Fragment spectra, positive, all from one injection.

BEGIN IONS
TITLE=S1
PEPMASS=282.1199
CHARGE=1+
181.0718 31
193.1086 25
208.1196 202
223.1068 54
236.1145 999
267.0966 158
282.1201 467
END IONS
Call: Ion C11H16N5O4+, likely [M+H]+ of C11H15N5O4; structure open. RT = 7.0 min.
Fragment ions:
  208.1196 = C9H14N5O+ (C2H2O3 lost)
  236.1145 = C10H14N5O2+ (CH2O2 lost)
  267.0966 = C10H13N5O4+•
  282.1201 = C11H16N5O4+ precursor

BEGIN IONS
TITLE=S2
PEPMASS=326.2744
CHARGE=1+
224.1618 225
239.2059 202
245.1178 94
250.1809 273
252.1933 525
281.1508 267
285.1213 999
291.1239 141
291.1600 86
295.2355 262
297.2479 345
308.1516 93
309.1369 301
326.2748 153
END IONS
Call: Not annotated. RT = 4.2 min

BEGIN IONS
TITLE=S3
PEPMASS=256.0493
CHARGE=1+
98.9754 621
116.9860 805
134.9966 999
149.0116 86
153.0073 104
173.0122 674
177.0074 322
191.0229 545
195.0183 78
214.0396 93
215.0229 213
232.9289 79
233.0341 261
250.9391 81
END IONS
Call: Unassigned. RT = 5.0 min

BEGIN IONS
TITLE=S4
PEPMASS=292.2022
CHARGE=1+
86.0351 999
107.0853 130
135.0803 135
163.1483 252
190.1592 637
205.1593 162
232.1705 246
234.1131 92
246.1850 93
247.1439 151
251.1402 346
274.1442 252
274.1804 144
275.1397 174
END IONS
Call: The ion is C16H26N3O2+. This ion alone may not settle the call. RT = 4.1 min.
Fragment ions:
  107.0853 = C8H11+
  135.0803 = C9H11O+
  163.1483 = C12H19+
  190.1592 = C13H20N+
  205.1593 = C14H21O+ (C2H5N3O lost)
  232.1705 = C15H22NO+ (CH4N2O lost)
  247.1439 = C14H19N2O2+ (C2H7N lost)

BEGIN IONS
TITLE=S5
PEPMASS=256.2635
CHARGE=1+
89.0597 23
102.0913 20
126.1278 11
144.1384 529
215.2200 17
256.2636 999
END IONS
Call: Ion C16H34NO+, likely [M+H]+ of C16H33NO; structure open. Likely class: Fatty Acyls. RT = 10.6 min.
Fragment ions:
  144.1384 = C8H18NO+
  256.2636 = C16H34NO+ precursor
Possible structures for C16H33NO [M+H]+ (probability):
  N-octyloctanamide, CCCCCCCCNC(=O)CCCCCCC, p=0.17
  N-(6-methylheptyl)octanamide, CCCCCCCC(=O)NCCCCCC(C)C, p=0.03
  none of these, p=0.80

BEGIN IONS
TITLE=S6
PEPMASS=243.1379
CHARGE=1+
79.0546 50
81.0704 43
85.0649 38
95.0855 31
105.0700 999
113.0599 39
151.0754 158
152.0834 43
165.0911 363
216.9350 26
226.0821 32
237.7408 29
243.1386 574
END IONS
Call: The ion is C16H19O2+. Likely class: Stilbenes. RT = 10.4 min.
Fragment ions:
  79.0546 = C6H7+
  81.0704 = C6H9+
  105.0700 = C8H9+
  151.0754 = C9H11O2+ (C7H8 lost)
  165.0911 = C10H13O2+ (C6H6 lost)
  243.1386 = C16H19O2+ precursor

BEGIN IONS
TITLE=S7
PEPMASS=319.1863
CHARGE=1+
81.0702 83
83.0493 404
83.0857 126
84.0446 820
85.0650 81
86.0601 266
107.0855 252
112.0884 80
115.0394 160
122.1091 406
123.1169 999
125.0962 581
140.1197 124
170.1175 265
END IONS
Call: Ion C14H27N2O6+, likely [M+NH4]+ of C14H23NO6; structure open. Likely class: Fatty Acyls. This ion alone may not settle the call. RT = 9.8 min.
Fragment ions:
  81.0702 = C6H9+
  83.0493 = C5H7O+
  83.0857 = C6H11+
  84.0446 = C4H6NO+
  85.0650 = C5H9O+
  86.0601 = C4H8NO+
  107.0855 = C8H11+
  115.0394 = C5H7O3+
  123.1169 = C9H15+
  125.0962 = C8H13O+
  170.1175 = C9H16NO2+

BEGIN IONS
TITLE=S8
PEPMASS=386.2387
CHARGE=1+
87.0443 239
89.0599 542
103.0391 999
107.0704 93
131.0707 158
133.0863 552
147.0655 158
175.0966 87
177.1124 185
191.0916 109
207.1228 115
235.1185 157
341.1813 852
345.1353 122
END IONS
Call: Ion C16H36NO9+, likely [M+NH4]+ of C16H32O9; structure open. RT = 3.4 min.
Fragment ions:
  87.0443 = C4H7O2+
  89.0599 = C4H9O2+
  103.0391 = C4H7O3+
  107.0704 = C4H11O3+
  131.0707 = C6H11O3+
  133.0863 = C6H13O3+
  147.0655 = C6H11O4+
  175.0966 = C8H15O4+
  177.1124 = C8H17O4+
  191.0916 = C8H15O5+
  207.1228 = C9H19O5+
  341.1813 = C14H29O9+ (C2H7N lost)
Possible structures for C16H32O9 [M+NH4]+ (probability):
  CCOC(=O)COCCOCCOCCOCCOCCOCCO, p=0.14
  none of these, p=0.86

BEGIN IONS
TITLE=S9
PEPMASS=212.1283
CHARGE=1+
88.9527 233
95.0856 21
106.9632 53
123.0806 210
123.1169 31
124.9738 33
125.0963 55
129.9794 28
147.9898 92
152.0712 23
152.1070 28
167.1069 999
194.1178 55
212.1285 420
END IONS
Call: The ion is C11H18NO3+. RT = 3.5 min.
Fragment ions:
  123.0806 = C8H11O+ (C3H7NO2 lost)
  125.0963 = C8H13O+ (C3H5NO2 lost)
  167.1069 = C10H15O2+ (CH3NO lost)
  194.1178 = C11H16NO2+ (H2O lost)
  212.1285 = C11H18NO3+ precursor

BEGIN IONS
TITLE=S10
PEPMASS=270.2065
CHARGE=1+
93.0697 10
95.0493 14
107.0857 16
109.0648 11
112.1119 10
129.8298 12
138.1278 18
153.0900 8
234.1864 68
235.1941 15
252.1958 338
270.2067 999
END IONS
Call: The ion is C15H28NO3+. RT = 5.0 min.
Fragment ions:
  95.0493 = C6H7O+
  107.0857 = C8H11+
  138.1278 = C9H16N+
  234.1864 = C15H24NO+ (2 H2O lost)
  252.1958 = C15H26NO2+ (H2O lost)
  270.2067 = C15H28NO3+ precursor

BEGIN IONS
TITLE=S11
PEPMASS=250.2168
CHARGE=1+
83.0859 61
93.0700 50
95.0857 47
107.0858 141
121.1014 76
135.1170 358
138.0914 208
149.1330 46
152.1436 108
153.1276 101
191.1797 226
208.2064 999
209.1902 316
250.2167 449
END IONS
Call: The ion is C16H28NO+. RT = 9.5 min.
Fragment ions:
  83.0859 = C6H11+
  93.0700 = C7H9+
  95.0857 = C7H11+
  107.0858 = C8H11+
  121.1014 = C9H13+
  135.1170 = C10H15+
  138.0914 = C8H12NO+
  149.1330 = C11H17+
  152.1436 = C10H18N+ (C6H10O lost)
  153.1276 = C10H17O+ (C6H11N lost)
  191.1797 = C14H23+ (C2H5NO lost)
  208.2064 = C14H26N+ (C2H2O lost)
  209.1902 = C14H25O+ (C2H3N lost)
  250.2167 = C16H28NO+ precursor

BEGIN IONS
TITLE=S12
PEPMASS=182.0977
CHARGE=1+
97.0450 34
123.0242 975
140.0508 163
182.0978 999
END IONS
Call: Ion C10H13FNO+, likely [M+H]+ of C10H12FNO; structure open. Likely class: Benzene and substituted derivatives. RT = 6.3 min.
Fragment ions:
  123.0242 = C7H4FO+ (C3H9N lost)
  140.0508 = C7H7FNO+ (C3H6 lost)
  182.0978 = C10H13FNO+ precursor
Possible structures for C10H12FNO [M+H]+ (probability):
  2-fluoro-N-propylbenzamide, CCCNC(=O)c1ccccc1F, p=0.30
  4-fluoro-N-propylbenzamide, CCCNC(=O)c1ccc(F)cc1, p=0.10
  none of these, p=0.60

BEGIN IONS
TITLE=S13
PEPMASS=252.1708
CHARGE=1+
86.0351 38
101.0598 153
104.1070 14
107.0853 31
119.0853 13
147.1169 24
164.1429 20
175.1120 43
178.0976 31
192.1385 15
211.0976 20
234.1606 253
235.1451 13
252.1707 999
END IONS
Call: Ion C13H22N3O2+, likely [M+H]+ of C13H21N3O2; structure open. RT = 5.1 min.
Fragment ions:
  101.0598 = C5H9O2+
  104.1070 = C5H14NO+
  107.0853 = C8H11+
  119.0853 = C9H11+
  147.1169 = C11H15+
  164.1429 = C11H18N+ (C2H4N2O2 lost)
  175.1120 = C12H15O+ (CH7N3O lost)
  178.0976 = C9H12N3O+ (C4H10O lost)
  192.1385 = C12H18NO+ (CH4N2O lost)
  234.1606 = C13H20N3O+ (H2O lost)
  235.1451 = C13H19N2O2+ (NH3 lost)
  252.1707 = C13H22N3O2+ precursor

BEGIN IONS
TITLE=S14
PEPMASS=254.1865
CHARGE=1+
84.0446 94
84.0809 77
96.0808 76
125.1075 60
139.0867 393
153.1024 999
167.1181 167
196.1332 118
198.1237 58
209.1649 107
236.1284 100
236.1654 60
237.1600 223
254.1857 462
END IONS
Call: Best ion formula, uncertain: C13H24N3O2+. RT = 3.8 min.
Fragment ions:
  84.0446 = C4H6NO+
  84.0809 = C5H10N+
  96.0808 = C6H10N+
  125.1075 = C7H13N2+
  139.0867 = C7H11N2O+
  153.1024 = C8H13N2O+
  167.1181 = C9H15N2O+ (C4H9NO lost)
  196.1332 = C11H18NO2+ (C2H6N2 lost)
  198.1237 = C9H16N3O2+ (C4H8 lost)
  209.1649 = C12H21N2O+ (CH3NO lost)
  237.1600 = C13H21N2O2+ (NH3 lost)
  254.1857 = C13H24N3O2+ precursor

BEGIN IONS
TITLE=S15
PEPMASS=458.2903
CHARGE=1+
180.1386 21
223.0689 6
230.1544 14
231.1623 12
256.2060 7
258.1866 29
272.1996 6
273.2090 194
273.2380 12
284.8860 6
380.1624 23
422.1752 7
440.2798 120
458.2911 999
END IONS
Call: Best ion formula, uncertain: C27H40NO5+. RT = 4.9 min.
Fragment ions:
  180.1386 = C11H18NO+
  230.1544 = C15H20NO+
  273.2090 = C18H27NO+•
  440.2798 = C27H38NO4+ (H2O lost)
  458.2911 = C27H40NO5+ precursor

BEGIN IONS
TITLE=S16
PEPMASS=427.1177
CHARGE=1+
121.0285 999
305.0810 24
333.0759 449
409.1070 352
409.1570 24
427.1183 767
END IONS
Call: Best ion formula, uncertain: C26H19O6+. RT = 9.8 min.
Fragment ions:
  121.0285 = C7H5O2+
  333.0759 = C20H13O5+ (C6H6O lost)
  409.1070 = C26H17O5+ (H2O lost)
  427.1183 = C26H19O6+ precursor

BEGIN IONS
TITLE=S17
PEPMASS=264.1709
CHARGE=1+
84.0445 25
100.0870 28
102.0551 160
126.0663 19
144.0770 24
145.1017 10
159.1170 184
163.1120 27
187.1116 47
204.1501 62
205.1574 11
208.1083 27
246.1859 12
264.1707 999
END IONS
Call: The ion is C14H22N3O2+. This ion alone may not settle the call. RT = 5.1 min.
Fragment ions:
  84.0445 = C4H6NO+
  100.0870 = C4H10N3+
  102.0551 = C4H8NO2+
  126.0663 = C5H8N3O+
  144.0770 = C5H10N3O2+
  145.1017 = C11H13+
  159.1170 = C12H15+
  163.1120 = C11H15O+
  187.1116 = C13H15O+ (CH7N3O lost)
  204.1501 = C12H18N3+ (C2H4O2 lost)
  208.1083 = C10H14N3O2+ (C4H8 lost)
  264.1707 = C14H22N3O2+ precursor

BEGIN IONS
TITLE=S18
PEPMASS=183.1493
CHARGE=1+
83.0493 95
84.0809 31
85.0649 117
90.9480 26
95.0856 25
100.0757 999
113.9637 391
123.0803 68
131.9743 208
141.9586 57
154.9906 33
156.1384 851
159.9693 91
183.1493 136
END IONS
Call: Ion C10H19N2O+, likely [M+H]+ of C10H18N2O; structure open. RT = 5.8 min.
Fragment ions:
  83.0493 = C5H7O+
  85.0649 = C5H9O+ (C5H10N2 lost)
  100.0757 = C5H10NO+ (C5H9N lost)
  123.0803 = C8H11O+ (C2H8N2 lost)
  156.1384 = C9H18NO+ (HCN lost)
  183.1493 = C10H19N2O+ precursor

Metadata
Source given for the study: environmental samples
MS platform: Q Exactive
Study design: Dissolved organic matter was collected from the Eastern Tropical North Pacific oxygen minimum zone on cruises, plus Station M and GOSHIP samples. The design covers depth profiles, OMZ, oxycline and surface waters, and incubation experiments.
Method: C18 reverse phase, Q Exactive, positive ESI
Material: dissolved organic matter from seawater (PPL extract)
Extract: solid phase extraction (PPL), methanol
Dataset: Lab ETNP 2017 and 2018
Keywords: DOM, marine metabolomes
Repository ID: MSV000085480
